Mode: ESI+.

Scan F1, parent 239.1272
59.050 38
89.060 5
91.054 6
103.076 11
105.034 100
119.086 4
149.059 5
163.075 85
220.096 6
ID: Likely formula C13H18O4 ([M+H]+, ion C13H19O4+). Retention 7.0 min.
Assigned peaks: 59.050: C3H7O+; 89.060: C4H9O2+; 91.054: C7H7+; 103.076: C5H11O2+; 105.034: C7H5O+; 119.086: C9H11+; 149.059: C9H9O2+ (loss of C4H10O2); 163.075: C10H11O2+ (loss of C3H8O2)
Structure candidates for C13H18O4 [M+H]+, most likely first: 2-[2-(2-methoxyethoxy)ethoxy]-1-phenylethanone, COCCOCCOCC(=O)c1ccccc1 (0.14); 1-(2-hydroxypropoxy)propan-2-yl benzoate, CC(O)COCC(C)OC(=O)c1ccccc1 (0.09); not listed (0.77)

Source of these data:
Organisms in the study include: Bacteria, Fungi
Acquired on: Q Exactive Plus
Preparation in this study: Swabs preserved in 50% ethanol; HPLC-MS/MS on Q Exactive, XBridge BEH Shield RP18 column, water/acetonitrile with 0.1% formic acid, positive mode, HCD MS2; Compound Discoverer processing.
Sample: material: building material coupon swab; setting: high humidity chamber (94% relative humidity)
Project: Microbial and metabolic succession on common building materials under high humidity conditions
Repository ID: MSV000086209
